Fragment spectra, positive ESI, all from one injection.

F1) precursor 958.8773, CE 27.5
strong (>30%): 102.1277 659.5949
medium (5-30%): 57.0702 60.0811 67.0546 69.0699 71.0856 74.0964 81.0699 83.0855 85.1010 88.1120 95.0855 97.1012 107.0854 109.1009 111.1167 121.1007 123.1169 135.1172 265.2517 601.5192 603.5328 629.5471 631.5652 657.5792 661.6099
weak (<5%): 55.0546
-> The ion is C61H116NO6+. Likely class: Glycerolipids. Estimated probability 0.97. Observed at 25.6 min.
Annotated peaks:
661.6099: C43H81O4+
659.5949: C43H79O4+
657.5792: C43H77O4+
631.5652: C41H75O4+
629.5471: C41H73O4+
603.5328: C39H71O4+
601.5192: C39H69O4+
265.2517: C18H33O+
135.1172: C10H15+
123.1169: C9H15+
121.1007: C9H13+
111.1167: C8H15+
109.1009: C8H13+
107.0854: C8H11+
97.1012: C7H13+
95.0855: C7H11+
85.1010: C6H13+
83.0855: C6H11+
81.0699: C6H9+
71.0856: C5H11+
69.0699: C5H9+
67.0546: C5H7+
57.0702: C4H9+
55.0546: C4H7+

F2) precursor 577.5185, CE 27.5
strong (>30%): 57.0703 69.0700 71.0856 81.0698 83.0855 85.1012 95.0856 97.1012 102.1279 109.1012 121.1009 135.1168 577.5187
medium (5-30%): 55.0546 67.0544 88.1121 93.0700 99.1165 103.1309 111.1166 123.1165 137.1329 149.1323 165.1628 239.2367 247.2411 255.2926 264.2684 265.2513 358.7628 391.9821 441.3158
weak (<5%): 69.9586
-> The ion is C37H69O4+. Likely class: Glycerolipids. Estimated probability 1.00. Observed at 25.6 min.
Annotated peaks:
577.5187: precursor
265.2513: C18H33O+
247.2411: C18H31+
239.2367: C16H31O+
165.1628: C12H21+
149.1323: C11H17+
137.1329: C10H17+
135.1168: C10H15+
123.1165: C9H15+
121.1009: C9H13+
111.1166: C8H15+
109.1012: C8H13+
99.1165: C7H15+
97.1012: C7H13+
95.0856: C7H11+
93.0700: C7H9+
85.1012: C6H13+
83.0855: C6H11+
81.0698: C6H9+
71.0856: C5H11+
69.0700: C5H9+
67.0544: C5H7+
57.0703: C4H9+
55.0546: C4H7+

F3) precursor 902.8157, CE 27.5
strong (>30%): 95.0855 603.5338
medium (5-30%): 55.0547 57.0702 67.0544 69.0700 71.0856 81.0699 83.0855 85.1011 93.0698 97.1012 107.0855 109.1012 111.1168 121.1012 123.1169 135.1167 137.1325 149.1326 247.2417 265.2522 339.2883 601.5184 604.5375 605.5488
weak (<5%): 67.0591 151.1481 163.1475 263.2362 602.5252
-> Level 3: TG 54:3 | C57H104O6 | [M+NH4]+. Observed at 25.6 min.
Annotated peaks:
605.5488: C39H73O4+
603.5338: C39H71O4+
601.5184: C39H69O4+
339.2883: C21H39O3+
265.2522: C18H33O+
247.2417: C18H31+
151.1481: C11H19+
149.1326: C11H17+
137.1325: C10H17+
135.1167: C10H15+
123.1169: C9H15+
121.1012: C9H13+
111.1168: C8H15+
109.1012: C8H13+
107.0855: C8H11+
97.1012: C7H13+
95.0855: C7H11+
93.0698: C7H9+
85.1011: C6H13+
83.0855: C6H11+
81.0699: C6H9+
71.0856: C5H11+
69.0700: C5H9+
67.0544: C5H7+
57.0702: C4H9+
55.0547: C4H7+

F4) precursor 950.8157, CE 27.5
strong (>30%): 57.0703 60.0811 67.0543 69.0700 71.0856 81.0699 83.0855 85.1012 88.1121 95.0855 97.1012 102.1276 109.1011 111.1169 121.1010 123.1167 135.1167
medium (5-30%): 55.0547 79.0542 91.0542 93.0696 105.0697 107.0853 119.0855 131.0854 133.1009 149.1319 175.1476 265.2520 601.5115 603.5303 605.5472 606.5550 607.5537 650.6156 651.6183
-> The ion is C61H108NO6+. Likely class: Glycerolipids. Estimated probability 1.00. Observed at 25.6 min.
Annotated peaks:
605.5472: C39H73O4+
265.2520: C18H33O+
175.1476: C13H19+
149.1319: C11H17+
135.1167: C10H15+
133.1009: C10H13+
131.0854: C10H11+
123.1167: C9H15+
121.1010: C9H13+
119.0855: C9H11+
111.1169: C8H15+
109.1011: C8H13+
107.0853: C8H11+
105.0697: C8H9+
97.1012: C7H13+
95.0855: C7H11+
93.0696: C7H9+
91.0542: C7H7+
85.1012: C6H13+
83.0855: C6H11+
81.0699: C6H9+
79.0542: C6H7+
71.0856: C5H11+
69.0700: C5H9+
67.0543: C5H7+
57.0703: C4H9+
55.0547: C4H7+

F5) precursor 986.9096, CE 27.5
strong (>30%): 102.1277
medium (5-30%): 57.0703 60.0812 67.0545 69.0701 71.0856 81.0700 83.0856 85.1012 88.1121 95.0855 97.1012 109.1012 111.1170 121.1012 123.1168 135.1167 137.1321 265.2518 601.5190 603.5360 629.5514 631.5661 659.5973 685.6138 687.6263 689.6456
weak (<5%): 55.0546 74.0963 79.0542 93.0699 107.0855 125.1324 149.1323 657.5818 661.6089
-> The ion is C63H120NO6+. Likely class: Glycerolipids. Estimated probability 1.00. Observed at 25.6 min.
Annotated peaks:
689.6456: C45H85O4+
687.6263: C45H83O4+
685.6138: C45H81O4+
659.5973: C43H79O4+
631.5661: C41H75O4+
629.5514: C41H73O4+
603.5360: C39H71O4+
601.5190: C39H69O4+
265.2518: C18H33O+
137.1321: C10H17+
135.1167: C10H15+
123.1168: C9H15+
121.1012: C9H13+
111.1170: C8H15+
109.1012: C8H13+
107.0855: C8H11+
97.1012: C7H13+
95.0855: C7H11+
85.1012: C6H13+
83.0856: C6H11+
81.0700: C6H9+
71.0856: C5H11+
69.0701: C5H9+
67.0545: C5H7+
57.0703: C4H9+
55.0546: C4H7+

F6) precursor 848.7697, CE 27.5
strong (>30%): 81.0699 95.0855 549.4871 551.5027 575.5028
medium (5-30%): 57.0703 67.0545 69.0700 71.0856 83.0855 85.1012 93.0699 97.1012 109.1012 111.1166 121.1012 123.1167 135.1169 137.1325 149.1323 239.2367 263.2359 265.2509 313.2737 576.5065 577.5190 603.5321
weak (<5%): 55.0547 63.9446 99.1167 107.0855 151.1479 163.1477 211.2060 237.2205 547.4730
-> triacylglycerol; TG 50:2; C53H98O6; [M+NH4]+. Observed at 25.6 min.
Annotated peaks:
603.5321: C39H71O4+
577.5190: C37H69O4+
575.5028: C37H67O4+
551.5027: C35H67O4+
549.4871: C35H65O4+
313.2737: C19H37O3+
263.2359: C18H31O+
239.2367: C16H31O+
163.1477: C12H19+
149.1323: C11H17+
137.1325: C10H17+
135.1169: C10H15+
123.1167: C9H15+
121.1012: C9H13+
111.1166: C8H15+
109.1012: C8H13+
97.1012: C7H13+
95.0855: C7H11+
93.0699: C7H9+
85.1012: C6H13+
83.0855: C6H11+
81.0699: C6H9+
71.0856: C5H11+
69.0700: C5H9+
67.0545: C5H7+
57.0703: C4H9+
55.0547: C4H7+

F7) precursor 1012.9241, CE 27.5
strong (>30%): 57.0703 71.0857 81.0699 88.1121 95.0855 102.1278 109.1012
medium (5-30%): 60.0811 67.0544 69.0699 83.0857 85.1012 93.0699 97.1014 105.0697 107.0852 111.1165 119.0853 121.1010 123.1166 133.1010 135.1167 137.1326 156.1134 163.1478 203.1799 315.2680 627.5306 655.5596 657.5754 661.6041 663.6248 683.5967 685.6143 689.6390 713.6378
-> The ion is C65H122NO6+. Likely class: Glycerolipids. Estimated probability 0.95. Observed at 25.6 min.
Annotated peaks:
685.6143: C45H81O4+
683.5967: C45H79O4+
315.2680: C22H35O+
203.1799: C15H23+
163.1478: C12H19+
137.1326: C10H17+
135.1167: C10H15+
133.1010: C10H13+
123.1166: C9H15+
121.1010: C9H13+
119.0853: C9H11+
111.1165: C8H15+
109.1012: C8H13+
107.0852: C8H11+
105.0697: C8H9+
97.1014: C7H13+
95.0855: C7H11+
93.0699: C7H9+
85.1012: C6H13+
83.0857: C6H11+
81.0699: C6H9+
71.0857: C5H11+
69.0699: C5H9+
67.0544: C5H7+
57.0703: C4H9+

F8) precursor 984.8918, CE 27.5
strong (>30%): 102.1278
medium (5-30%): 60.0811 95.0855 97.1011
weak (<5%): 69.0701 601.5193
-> The ion is C63H118NO6+. Likely class: Glycerolipids. Estimated probability 0.94. Observed at 25.6 min.
Annotated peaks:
97.1011: C7H13+
95.0855: C7H11+

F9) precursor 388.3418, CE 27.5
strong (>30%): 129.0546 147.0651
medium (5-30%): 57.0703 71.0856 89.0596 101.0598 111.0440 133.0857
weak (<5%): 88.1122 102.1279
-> The ion is C22H46NO4+. Likely class: Fatty Acyls. Estimated probability 1.00. Observed at 25.6 min.
Annotated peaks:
147.0651: C6H11O4+
129.0546: C6H9O3+
111.0440: C6H7O2+
101.0598: C5H9O2+
71.0856: C5H11+
57.0703: C4H9+

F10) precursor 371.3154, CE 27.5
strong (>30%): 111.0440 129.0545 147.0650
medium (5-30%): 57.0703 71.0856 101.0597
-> Putatively Di(2-ethylhexyl) adipate (C22H42O4, [M+H]+): CCCCC(CC)COC(=O)CCCCC(=O)OCC(CC)CCCC. Class: Lipids and lipid-like molecules / Fatty Acyls. Observed at 25.7 min.
Annotated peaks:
147.0650: C6H11O4+
129.0545: C6H9O3+
111.0440: C6H7O2+
101.0597: C5H9O2+
71.0856: C5H11+
57.0703: C4H9+ (piece *CCCC)

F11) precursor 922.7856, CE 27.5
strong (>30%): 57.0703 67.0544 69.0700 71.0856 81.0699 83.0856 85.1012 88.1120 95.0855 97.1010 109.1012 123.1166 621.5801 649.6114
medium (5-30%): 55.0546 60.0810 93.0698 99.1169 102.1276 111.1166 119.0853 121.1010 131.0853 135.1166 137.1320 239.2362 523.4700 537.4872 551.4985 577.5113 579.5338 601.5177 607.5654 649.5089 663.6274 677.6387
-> The ion is C59H104NO6+. Likely class: Glycerolipids. Estimated probability 0.94. Observed at 25.7 min.
Annotated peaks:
663.6274: C43H83O4+
649.6114: C42H81O4+
621.5801: C40H77O4+
607.5654: C39H75O4+
601.5177: C39H69O4+
579.5338: C37H71O4+
537.4872: C34H65O4+
523.4700: C33H63O4+
239.2362: C16H31O+
137.1320: C10H17+
135.1166: C10H15+
131.0853: C10H11+
123.1166: C9H15+
121.1010: C9H13+
119.0853: C9H11+
111.1166: C8H15+
109.1012: C8H13+
99.1169: C7H15+
97.1010: C7H13+
95.0855: C7H11+
93.0698: C7H9+
85.1012: C6H13+
83.0856: C6H11+
81.0699: C6H9+
71.0856: C5H11+
69.0700: C5H9+
67.0544: C5H7+
57.0703: C4H9+
55.0546: C4H7+

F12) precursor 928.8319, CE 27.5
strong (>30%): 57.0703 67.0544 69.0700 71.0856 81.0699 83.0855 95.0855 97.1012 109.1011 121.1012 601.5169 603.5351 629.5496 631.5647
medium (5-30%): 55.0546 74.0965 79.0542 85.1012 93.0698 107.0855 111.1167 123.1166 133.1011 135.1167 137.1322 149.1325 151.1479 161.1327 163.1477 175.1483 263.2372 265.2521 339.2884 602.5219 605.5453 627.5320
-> Level 3: TG 56:4 | C59H106O6 | [M+NH4]+. Observed at 25.7 min.
Annotated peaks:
631.5647: C41H75O4+
629.5496: C41H73O4+
627.5320: C41H71O4+
603.5351: C39H71O4+
601.5169: C39H69O4+
339.2884: C21H39O3+
265.2521: C18H33O+
263.2372: C18H31O+
175.1483: C13H19+
163.1477: C12H19+
161.1327: C12H17+
151.1479: C11H19+
149.1325: C11H17+
137.1322: C10H17+
135.1167: C10H15+
133.1011: C10H13+
123.1166: C9H15+
121.1012: C9H13+
111.1167: C8H15+
109.1011: C8H13+
107.0855: C8H11+
97.1012: C7H13+
95.0855: C7H11+
93.0698: C7H9+
85.1012: C6H13+
83.0855: C6H11+
81.0699: C6H9+
79.0542: C6H7+
74.0965: C4H12N+
71.0856: C5H11+
69.0700: C5H9+
67.0544: C5H7+
57.0703: C4H9+
55.0546: C4H7+

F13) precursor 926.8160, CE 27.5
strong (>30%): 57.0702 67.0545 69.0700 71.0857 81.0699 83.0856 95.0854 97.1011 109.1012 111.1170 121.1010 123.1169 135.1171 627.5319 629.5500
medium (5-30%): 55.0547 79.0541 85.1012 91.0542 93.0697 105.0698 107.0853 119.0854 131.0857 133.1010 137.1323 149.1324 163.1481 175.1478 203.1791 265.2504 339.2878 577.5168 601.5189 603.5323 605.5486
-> Level 3: TG 56:5 | C59H104O6 | [M+NH4]+. Observed at 25.7 min.
Annotated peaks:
629.5500: C41H73O4+
627.5319: C41H71O4+
605.5486: C39H73O4+
603.5323: C39H71O4+
601.5189: C39H69O4+
577.5168: C37H69O4+
339.2878: C21H39O3+
203.1791: C15H23+
175.1478: C13H19+
163.1481: C12H19+
149.1324: C11H17+
137.1323: C10H17+
135.1171: C10H15+
133.1010: C10H13+
131.0857: C10H11+
123.1169: C9H15+
121.1010: C9H13+
119.0854: C9H11+
111.1170: C8H15+
109.1012: C8H13+
107.0853: C8H11+
105.0698: C8H9+
97.1011: C7H13+
95.0854: C7H11+
93.0697: C7H9+
91.0542: C7H7+
85.1012: C6H13+
83.0856: C6H11+
81.0699: C6H9+
79.0541: C6H7+
71.0857: C5H11+
69.0700: C5H9+
67.0545: C5H7+
57.0702: C4H9+
55.0547: C4H7+

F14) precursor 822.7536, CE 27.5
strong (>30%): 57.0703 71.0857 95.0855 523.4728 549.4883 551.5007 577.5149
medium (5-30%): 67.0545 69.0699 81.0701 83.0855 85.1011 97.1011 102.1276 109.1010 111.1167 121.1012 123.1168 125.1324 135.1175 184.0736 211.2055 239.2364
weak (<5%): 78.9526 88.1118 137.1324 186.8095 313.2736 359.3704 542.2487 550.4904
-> Lipid: TG 48:1 (C51H96O6, [M+NH4]+). Observed at 25.7 min.
Annotated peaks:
551.5007: C35H67O4+
549.4883: C35H65O4+
523.4728: C33H63O4+
313.2736: C19H37O3+
239.2364: C16H31O+
211.2055: C14H27O+
137.1324: C10H17+
135.1175: C10H15+
125.1324: C9H17+
123.1168: C9H15+
121.1012: C9H13+
111.1167: C8H15+
109.1010: C8H13+
102.1276: C6H16N+
97.1011: C7H13+
95.0855: C7H11+
85.1011: C6H13+
83.0855: C6H11+
81.0701: C6H9+
71.0857: C5H11+
69.0699: C5H9+
67.0545: C5H7+
57.0703: C4H9+

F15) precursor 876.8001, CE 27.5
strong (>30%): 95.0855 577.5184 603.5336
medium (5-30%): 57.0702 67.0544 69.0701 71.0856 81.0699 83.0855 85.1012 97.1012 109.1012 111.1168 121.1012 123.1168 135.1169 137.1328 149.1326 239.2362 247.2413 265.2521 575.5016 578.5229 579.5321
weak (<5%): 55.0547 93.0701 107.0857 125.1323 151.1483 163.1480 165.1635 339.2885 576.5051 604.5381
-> Level 3: TG 52:2 | C55H102O6 | [M+NH4]+. Observed at 25.7 min.
Annotated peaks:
603.5336: C39H71O4+
579.5321: C37H71O4+
577.5184: C37H69O4+
575.5016: C37H67O4+
265.2521: C18H33O+
247.2413: C18H31+
239.2362: C16H31O+
151.1483: C11H19+
149.1326: C11H17+
137.1328: C10H17+
135.1169: C10H15+
123.1168: C9H15+
121.1012: C9H13+
111.1168: C8H15+
109.1012: C8H13+
107.0857: C8H11+
97.1012: C7H13+
95.0855: C7H11+
93.0701: C7H9+
85.1012: C6H13+
83.0855: C6H11+
81.0699: C6H9+
71.0856: C5H11+
69.0701: C5H9+
67.0544: C5H7+
57.0702: C4H9+

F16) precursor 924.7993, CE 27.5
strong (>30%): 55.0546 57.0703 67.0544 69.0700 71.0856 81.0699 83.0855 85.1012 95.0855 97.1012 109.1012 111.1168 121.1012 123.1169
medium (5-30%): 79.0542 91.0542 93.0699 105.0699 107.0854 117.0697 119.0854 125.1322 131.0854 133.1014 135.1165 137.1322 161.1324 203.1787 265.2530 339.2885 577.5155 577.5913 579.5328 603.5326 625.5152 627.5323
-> Tentative composition C59H106NO6+. Observed at 25.7 min.
Annotated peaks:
627.5323: C41H71O4+
603.5326: C39H71O4+
579.5328: C37H71O4+
577.5913: C39H77O2+
339.2885: C21H39O3+
265.2530: C18H33O+
203.1787: C15H23+
161.1324: C12H17+
137.1322: C10H17+
135.1165: C10H15+
133.1014: C10H13+
131.0854: C10H11+
125.1322: C9H17+
123.1169: C9H15+
121.1012: C9H13+
119.0854: C9H11+
117.0697: C9H9+
111.1168: C8H15+
109.1012: C8H13+
107.0854: C8H11+
105.0699: C8H9+
97.1012: C7H13+
95.0855: C7H11+
93.0699: C7H9+
91.0542: C7H7+
85.1012: C6H13+
83.0855: C6H11+
81.0699: C6H9+
79.0542: C6H7+
71.0856: C5H11+
69.0700: C5H9+
67.0544: C5H7+
57.0703: C4H9+
55.0546: C4H7+

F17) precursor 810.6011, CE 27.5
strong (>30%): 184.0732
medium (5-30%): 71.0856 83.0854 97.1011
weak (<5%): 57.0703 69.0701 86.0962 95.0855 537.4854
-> Fragments are those of a phosphatidylcholine. Mass fits PC 38:4, C46H84NO8P, as [M+H]+. Observed at 25.7 min.
Annotated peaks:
97.1011: C7H13+
83.0854: C6H11+
71.0856: C5H11+
57.0703: C4H9+

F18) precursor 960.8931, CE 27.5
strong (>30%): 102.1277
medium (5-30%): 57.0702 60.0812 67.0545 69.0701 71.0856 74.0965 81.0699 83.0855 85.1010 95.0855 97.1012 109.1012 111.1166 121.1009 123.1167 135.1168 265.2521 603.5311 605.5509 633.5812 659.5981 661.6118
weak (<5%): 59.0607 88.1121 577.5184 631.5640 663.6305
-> The ion is C61H118NO6+. Likely class: Glycerolipids. Estimated probability 0.99. Observed at 25.7 min.
Annotated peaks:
661.6118: C43H81O4+
659.5981: C43H79O4+
633.5812: C41H77O4+
631.5640: C41H75O4+
605.5509: C39H73O4+
577.5184: C37H69O4+
265.2521: C18H33O+
135.1168: C10H15+
123.1167: C9H15+
121.1009: C9H13+
111.1166: C8H15+
109.1012: C8H13+
97.1012: C7H13+
95.0855: C7H11+
85.1010: C6H13+
83.0855: C6H11+
81.0699: C6H9+
71.0856: C5H11+
69.0701: C5H9+
67.0545: C5H7+
57.0702: C4H9+

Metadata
Acquired on: Thermo Q Exactive Orbitrap
Method: positive mode
Run type: pooled QC
Sample metadata: material: Heart; treatment: High Fat Diet; chromatography: Reversed phase; Imtakt Cadenza CD-C18 (150 x 2.1mm, 3um)
Title: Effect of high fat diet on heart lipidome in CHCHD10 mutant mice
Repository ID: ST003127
